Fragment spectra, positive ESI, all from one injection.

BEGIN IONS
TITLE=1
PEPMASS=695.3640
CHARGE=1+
163.179 4
291.004 5
419.295 6 C29H39O2+
437.303 6
447.287 6
465.301 23 C30H41O4+
483.310 94 C30H43O5+
501.322 37 C30H45O6+
519.332 100 C30H47O7+
695.368 16 C36H55O13+ (precursor)
END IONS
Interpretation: Ion formula C36H55O13+; adduct and structure open. RT 355 s.

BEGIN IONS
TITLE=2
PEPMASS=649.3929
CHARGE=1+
95.086 23 C7H11+
109.101 27 C8H13+
141.018 73 C6H5O4+
149.133 56 C11H17+
161.132 27 C12H17+
163.148 25 C12H19+
175.148 25 C13H19+
177.164 33 C13H21+
187.148 26 C14H19+
189.164 72 C14H21+
191.180 21 C14H23+
201.164 56 C15H21+
203.179 95 C15H23+
207.174 37 C14H23O+
215.179 28 C16H23+
247.170 20 C16H23O2+
249.184 19 C16H25O2+
391.335 30 C29H43+
397.310 19 C27H41O2+
409.346 79 C29H45O+
437.342 100 C30H45O2+
455.353 31 C30H47O3+
END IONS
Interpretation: CC1(C)CCC2(C(=O)O)CCC3(C)C(=CCC4C5(C)CCC(OC6OC(C(=O)O)C(O)C(O)C6O)C(C)(CO)C5CCC43C)C2C1 or a close isomer (C36H56O10, [M+H]+). RT 348 s.
Structure candidates for C36H56O10 [M+H]+, most likely first: CC1(C)CCC2(C(=O)O)CCC3(C)C(=CCC4C5(C)CCC(OC6OC(C(=O)O)C(O)C(O)C6O)C(C)(CO)C5CCC43C)C2C1 (0.48) | not listed (0.52)

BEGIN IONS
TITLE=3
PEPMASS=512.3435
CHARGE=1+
60.045 32 C2H6NO+
188.092 5 C8H14NO4+
224.113 12 C8H18NO6+
296.258 11
314.269 14 C18H36NO3+
332.280 21 C18H38NO4+
350.290 100 C18H40NO5+
494.335 5
512.344 62 C24H50NO10+ (precursor)
END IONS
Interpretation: Likely formula C24H49NO10 ([M+H]+, ion C24H50NO10+). RT 331 s.

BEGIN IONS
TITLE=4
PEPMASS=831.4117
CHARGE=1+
453.336 5 C30H45O3+
493.328 16 C30H46NaO4+
637.373 4
655.381 100 C36H56NaO9+
831.412 59 C42H64NaO15+ (precursor)
END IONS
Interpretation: Likely formula C42H64O15 ([M+Na]+, ion C42H64NaO15+). RT 342 s.

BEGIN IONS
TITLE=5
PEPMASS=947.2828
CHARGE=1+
71.050 7 C4H7O+
85.029 12 C4H5O2+
129.055 5 C6H9O3+
177.054 51 C10H9O3+
191.070 18 C11H11O3+
195.065 7 C10H11O4+
287.055 6 C15H11O6+
303.050 21 C15H11O7+
317.065 100 C16H13O7+
339.106 6 C16H19O8+
END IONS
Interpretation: Ion formula C44H51O23+; adduct and structure open. Class: Flavonoids. RT 298 s.

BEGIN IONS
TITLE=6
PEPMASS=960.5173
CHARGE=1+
85.029 12 C4H5O2+
97.029 11 C5H5O2+
111.081 9 C7H11O+
115.039 10 C5H7O3+
141.018 9 C6H5O4+
149.133 33 C11H17+
161.133 11 C12H17+
175.148 12 C13H19+
177.164 18 C13H21+
189.164 32 C14H21+
201.164 14 C15H21+
203.179 38 C15H23+
207.174 30 C14H23O+
215.179 10 C16H23+
249.185 10 C16H25O2+
391.335 22 C29H43+
397.310 17 C27H41O2+
409.345 66 C29H45O+
425.341 12 C29H45O2+
427.358 9 C29H47O2+
437.342 100 C30H45O2+
455.352 60 C30H47O3+
END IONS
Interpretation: Likely formula C47H74O19 ([M+NH4]+, ion C47H78NO19+). Class: Prenol lipids. RT 320 s.

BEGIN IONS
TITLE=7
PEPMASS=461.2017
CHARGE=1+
81.070 25 C6H9+
85.029 21 C4H5O2+
97.029 12 C5H5O2+
105.070 12 C8H9+
107.086 8 C8H11+
113.024 13 C5H5O3+
119.086 9 C9H11+
121.101 11 C9H13+
123.117 26 C9H15+
141.018 15 C6H5O4+
147.117 100 C11H15+
159.029 11 C6H7O5+
165.127 82 C11H17O+
183.138 13 C11H19O2+
193.122 13 C12H17O2+
215.054 12 C9H11O6+
229.143 34 C12H21O4+
267.159 25 C15H23O4+
285.169 56 C15H25O5+
299.090 29
309.169 9 C17H25O5+
461.202 30 C21H33O11+ (precursor)
END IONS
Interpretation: Best ion formula, uncertain: C21H33O11+. RT 322 s.

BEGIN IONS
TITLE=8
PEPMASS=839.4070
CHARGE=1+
141.018 4 C6H5O4+
207.138 4 C13H19O2+
213.127 4 C15H17O+
369.243 9 C24H33O3+
391.300 4 C28H39O+
401.285 8 C29H37O+
419.297 11
437.304 39 C29H41O3+
447.290 20 C30H39O3+
455.315 42 C29H43O4+
465.300 100 C30H41O4+
483.310 68 C30H43O5+
501.320 41 C30H45O6+
677.354 15 C36H53O12+
END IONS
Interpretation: Ion formula C42H63O17+; adduct and structure open. RT 318 s.

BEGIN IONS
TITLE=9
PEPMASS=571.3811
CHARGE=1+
85.029 15 C4H5O2+
86.097 44 C5H12N+
95.086 5 C7H11+
109.101 7 C8H13+
129.054 5 C6H9O3+
205.195 5 C15H25+
214.155 6 C10H20N3O2+
215.139 7 C10H19N2O3+
227.139 69 C11H19N2O3+
227.172 8
279.038 8
303.231 13 C20H31O2+
312.228 14 C16H30N3O3+
328.223 4 C16H30N3O4+
335.027 9
340.223 100 C17H30N3O4+
453.307 34 C23H41N4O5+
481.086 39
482.093 5
541.108 5
553.372 9 C27H49N6O6+ (H2O lost)
554.354 19 C27H48N5O7+ (NH3 lost)
END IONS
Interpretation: Likely formula C27H50N6O7 ([M+H]+, ion C27H51N6O7+). RT 346 s.

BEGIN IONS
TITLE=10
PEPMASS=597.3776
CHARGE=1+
95.086 16 C7H11+
109.101 12 C8H13+
119.086 8 C9H11+
121.102 11 C9H13+
141.018 8 C6H5O4+
149.132 10 C11H17+
161.132 7 C12H17+
163.148 13 C12H19+
175.148 12 C13H19+
177.164 10 C13H21+
187.148 10 C14H19+
189.164 49 C14H21+
191.179 52 C14H23+
201.164 14 C15H21+
203.179 100 C15H23+
205.195 12 C15H25+
217.195 11 C16H25+
231.211 8 C17H27+
249.185 14 C16H25O2+
393.352 16 C29H45+
421.348 9 C30H45O+
597.379 31 C36H53O7+ (precursor)
END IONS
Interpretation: Best ion formula, uncertain: C36H53O7+. RT 380 s.

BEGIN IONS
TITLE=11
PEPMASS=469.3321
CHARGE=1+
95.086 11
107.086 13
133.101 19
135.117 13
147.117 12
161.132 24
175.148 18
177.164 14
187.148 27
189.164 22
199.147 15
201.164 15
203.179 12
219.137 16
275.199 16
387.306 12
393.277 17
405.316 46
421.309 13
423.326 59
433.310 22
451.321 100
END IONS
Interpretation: No confident match or formula. RT 319 s.

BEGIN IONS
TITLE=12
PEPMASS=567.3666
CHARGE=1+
95.086 15 C7H11+
107.086 9 C8H11+
109.101 12 C8H13+
121.101 11 C9H13+
135.117 9 C10H15+
149.132 26 C11H17+
159.117 10 C12H15+
161.132 10 C12H17+
163.148 34 C12H19+
175.148 26 C13H19+
177.164 28 C13H21+
187.148 31 C14H19+
189.164 37 C14H21+
191.179 9 C14H23+
201.164 25 C15H21+
203.179 41 C15H23+
213.164 15 C16H21+
215.179 11 C16H23+
227.179 9 C17H23+
377.197 9 C21H29O6+
391.335 26 C29H43+
567.367 100 C35H51O6+ (precursor)
END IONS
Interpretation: Ion formula C35H51O6+; adduct and structure open. RT 348 s.

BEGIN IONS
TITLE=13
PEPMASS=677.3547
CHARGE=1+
141.018 5 C6H5O4+
173.133 5 C13H17+
177.055 6 C10H9O3+
189.164 4 C14H21+
207.139 6 C13H19O2+
213.127 7 C15H17O+
235.168 5 C15H23O2+
369.240 8
401.282 6
419.295 11 C29H39O2+
437.305 38 C29H41O3+
447.290 20 C30H39O3+
455.315 28 C29H43O4+
465.300 100 C30H41O4+
483.310 63 C30H43O5+
501.321 32 C30H45O6+
523.345 7
677.361 12 C36H53O12+ (precursor)
END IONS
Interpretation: Ion formula C36H53O12+; adduct and structure open. RT 319 s.

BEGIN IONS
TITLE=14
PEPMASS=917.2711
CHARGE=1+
71.050 5 C4H7O+
85.029 10 C4H5O2+
129.055 5 C6H9O3+
177.055 51 C10H9O3+
287.055 100 C15H11O6+
339.107 4 C16H19O8+
END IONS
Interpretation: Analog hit: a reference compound | CC1OC(OCC2OC(Oc3c(-c4ccc(O)cc4)oc4cc(OC5OC(C)C(O)C(O)C5O)cc(O)c4c3=O)C(O)C(O)C2OC(=O)C=Cc2ccc(O)cc2)C(O)C(O)C1O | [M+H]+ | delta +30.0106 | +CH2O. (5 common, 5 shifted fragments) That gives C43H48O22 ([M+H]+). The scaffold is a hypothesis. RT 293 s.

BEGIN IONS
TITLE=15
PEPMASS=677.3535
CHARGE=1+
370.250 2
371.259 9 C24H35O3+
419.293 4 C29H39O2+
435.291 2
437.306 5 C29H41O3+
453.300 3 C29H41O4+
455.315 37 C29H43O4+
465.302 10 C30H41O4+
483.311 51 C30H43O5+
501.321 18 C30H45O6+
659.340 6 C36H51O11+ (H2O lost)
677.352 100 C36H53O12+ (precursor)
END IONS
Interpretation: Ion formula C36H53O12+; adduct and structure open. RT 365 s.

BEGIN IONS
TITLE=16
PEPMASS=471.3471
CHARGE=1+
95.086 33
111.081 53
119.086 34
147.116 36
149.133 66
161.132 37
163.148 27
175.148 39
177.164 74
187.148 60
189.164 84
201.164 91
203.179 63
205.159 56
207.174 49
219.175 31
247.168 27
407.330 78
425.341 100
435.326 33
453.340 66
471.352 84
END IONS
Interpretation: Unknown. RT 353 s.

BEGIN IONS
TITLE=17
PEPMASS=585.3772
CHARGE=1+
81.070 20 C6H9+
95.086 31 C7H11+
109.101 23 C8H13+
141.018 34 C6H5O4+
149.132 46 C11H17+
161.132 21 C12H17+
163.148 61 C12H19+
175.148 51 C13H19+
177.164 36 C13H21+
187.148 49 C14H19+
189.164 56 C14H21+
201.164 41 C15H21+
203.179 73 C15H23+
213.164 23 C16H21+
215.179 23 C16H23+
227.179 20 C17H23+
229.195 21 C17H25+
267.211 20
391.336 91 C29H43+
409.346 36 C29H45O+
461.254 25
585.379 100 C35H53O7+ (precursor)
END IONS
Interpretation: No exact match. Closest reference: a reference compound, CC(=O)OCC1(C)C(OC(C)=O)CCC2(C)CC3CCC4=C(CC(=O)C5C4(C)CCC(OC(C)=O)C5(C)C)CC3(C)CC21 ([M+H]+ 599.3942), shifted by -14.0157 (-CH2). 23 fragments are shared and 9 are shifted. That gives C35H52O7 ([M+H]+). Treat the relationship as a lead only. RT 348 s.

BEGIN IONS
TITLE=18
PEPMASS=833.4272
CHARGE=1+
185.042 9 C6H10NaO5+
199.021 5 C6H8NaO6+
217.032 6 C6H10NaO7+
451.354 5 C29H48NaO2+
495.344 6 C30H48NaO4+
639.386 11 C36H56NaO8+
657.397 100 C36H58NaO9+
671.377 6 C36H56NaO10+
833.428 90 C42H66NaO15+ (precursor)
END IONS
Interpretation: Ilexoside xlviii, CC1(C)CCC2(C(=O)OC3OC(CO)C(O)C(O)C3O)CCC3(C)C(=CCC4C5(C)CCC(OC6OC(C(=O)O)C(O)C(O)C6O)C(C)(CO)C5CCC43C)C2C1 or a close isomer (C42H66O15, [M+Na]+). RT 348 s.
Structure candidates for C42H66O15 [M+Na]+, most likely first: Ilexoside xlviii, CC1(C)CCC2(C(=O)OC3OC(CO)C(O)C(O)C3O)CCC3(C)C(=CCC4C5(C)CCC(OC6OC(C(=O)O)C(O)C(O)C6O)C(C)(CO)C5CCC43C)C2C1 (0.11) | Cynarasaponin C, CC1CCC2(C(=O)OC3OC(CO)C(O)C(O)C3O)CCC3(C)C(=CCC4C5(C)CCC(OC6OC(C(=O)O)C(O)C(O)C6O)C(C)(CO)C5CCC43C)C2C1C (0.04) | not listed (0.85)

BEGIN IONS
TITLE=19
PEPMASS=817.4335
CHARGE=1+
95.086 2 C7H11+
123.117 2 C9H15+
135.117 2 C10H15+
137.132 2 C10H17+
149.132 2 C11H17+
163.000 2 C6H4NaO4+
185.042 8 C6H10NaO5+
189.163 2 C14H21+
191.179 2 C14H23+
199.021 14 C6H8NaO6+
201.163 3 C15H21+
203.052 5
203.179 2 C15H23+
205.195 6 C15H25+
217.032 10 C6H10NaO7+
261.185 3 C17H25O2+
361.074 11
461.337 3 C30H46NaO2+
623.391 34 C36H56NaO7+
641.402 42 C36H58NaO8+
655.380 5
817.434 100 C42H66NaO14+ (precursor)
END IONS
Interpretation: [M+Na]+ of C42H66O14. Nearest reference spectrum Wedelin, CC1(C)CCC2(C(=O)OC3OC(CO)C(O)C(O)C3O)CCC3(C)C(=CCC4C5(C)CCC(OC6OC(C(=O)O)C(O)C(O)C6O)C(C)(C)C5CCC43C)C2C1; the fit is partial, so an isomer is as likely. RT 380 s.

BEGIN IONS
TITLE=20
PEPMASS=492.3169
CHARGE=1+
60.045 6 C2H6NO+
155.143 8 C10H19O+
206.102 5 C8H16NO5+
224.113 9 C8H18NO6+
312.253 17 C18H34NO3+
330.264 100 C18H36NO4+
372.275 4 C20H38NO5+
474.307 5 C24H44NO8+ (H2O lost)
492.317 43 C24H46NO9+ (precursor)
END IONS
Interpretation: Best ion formula, uncertain: C24H46NO9+. RT 357 s.

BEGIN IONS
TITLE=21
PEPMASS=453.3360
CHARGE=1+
95.086 15
107.086 10 C8H11+
149.133 14 C11H17+
161.132 12 C12H17+
163.148 14 C12H19+
175.148 29 C13H19+
177.164 25 C13H21+
187.148 19 C14H19+
189.164 29 C14H21+
191.179 12 C14H23+
201.164 37 C15H21+
203.179 12 C15H23+
213.164 15 C16H21+
215.179 17 C16H23+
217.159 11 C15H21O+
219.174 15 C15H23O+
247.169 12
259.170 13
389.320 26 C29H41+ (CH2O2 + H2O lost)
407.331 60 C29H43O+ (CH2O2 lost)
435.326 75 C30H43O2+ (H2O lost)
453.338 100 C30H45O3+ (precursor)
END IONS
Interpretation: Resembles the [M+H]+ spectrum of Dysolenticin B (CC(C)=CC1C=C(C2CCC3(C)C4=CCC5C(C)(C)C(=O)CCC5(C)C4CCC23C)C(=O)O1, m/z 451.3207); the precursor differs by +H2. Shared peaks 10, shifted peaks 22. Likely C30H44O3, observed as [M+H]+. Treat the relationship as a lead only. RT 367 s.

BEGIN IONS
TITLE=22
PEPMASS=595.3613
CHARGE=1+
95.086 25 C7H11+
109.101 33 C8H13+
119.086 15 C9H11+
133.101 15 C10H13+
147.117 13 C11H15+
149.133 18 C11H17+
161.132 17 C12H17+
163.148 23 C12H19+
175.148 28 C13H19+
177.164 30 C13H21+
187.148 40 C14H19+
189.164 100 C14H21+
201.164 39 C15H21+
203.179 79 C15H23+
213.163 14 C16H21+
215.179 31 C16H23+
239.179 15
391.336 54
549.358 20
567.368 34
577.353 14 C36H49O6+ (H2O lost)
595.363 96 C36H51O7+ (precursor)
END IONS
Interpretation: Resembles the [M+H]+ spectrum of a known compound (CC(=O)OCC1(C)C(OC(C)=O)CCC2(C)CC3CCC4C(=CC(=O)C5C(C)(C)C(OC(C)=O)CCC45C)CC3(C)CC21, m/z 599.3942); the precursor differs by -H4. (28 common, 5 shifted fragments) That gives C36H50O7 ([M+H]+). The link is tentative. RT 348 s.

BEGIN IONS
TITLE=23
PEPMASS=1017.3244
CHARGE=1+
85.029 8 C4H5O2+
129.055 4 C6H9O3+
131.049 27 C9H7O+
287.055 100 C15H11O6+
433.113 27 C21H21O10+
END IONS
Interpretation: Ion formula C48H57O24+; adduct and structure open. RT 294 s.

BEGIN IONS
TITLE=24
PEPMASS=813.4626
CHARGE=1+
85.029 15 C4H5O2+
95.086 16 C7H11+
109.101 27 C8H13+
141.018 53 C6H5O4+
145.049 16 C6H9O4+
149.132 15 C11H17+
159.029 13 C6H7O5+
163.060 30 C6H11O5+
175.148 13 C13H19+
177.164 14 C13H21+
189.164 15 C14H21+
201.164 13 C15H21+
203.179 17 C15H23+
205.159 13 C14H21O+
215.179 13 C16H23+
217.195 14 C16H25+
219.174 16 C15H23O+
233.189 15 C16H25O+
421.346 45 C30H45O+
439.357 100 C30H47O2+
455.344 18
457.367 34 C30H49O3+
END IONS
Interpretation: Ion formula C42H69O15+; adduct and structure open. RT 341 s.

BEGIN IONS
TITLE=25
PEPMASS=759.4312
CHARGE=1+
85.029 11 C4H5O2+
95.086 9 C7H11+
97.029 9 C5H5O2+
109.101 7 C8H13+
121.102 5 C9H13+
127.039 7 C6H7O3+
135.117 7 C10H15+
145.050 9 C6H9O4+
147.117 6 C11H15+
149.132 8 C11H17+
161.133 4 C12H17+
163.148 7 C12H19+
177.164 9 C13H21+
187.148 10 C14H19+
189.164 26 C14H21+
191.179 76 C14H23+
201.163 11 C15H21+
203.179 100 C15H23+
205.195 6 C15H25+
217.195 11 C16H25+
249.185 17 C16H25O2+
393.352 22 C29H45+
END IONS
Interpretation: Ion formula C42H63O12+; adduct and structure open. RT 356 s.

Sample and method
Organism or sample type: Sesbania emerus
Mass spectrometer: Orbitrap Fusion
Setting: botanical garden, adult live plants
Dataset: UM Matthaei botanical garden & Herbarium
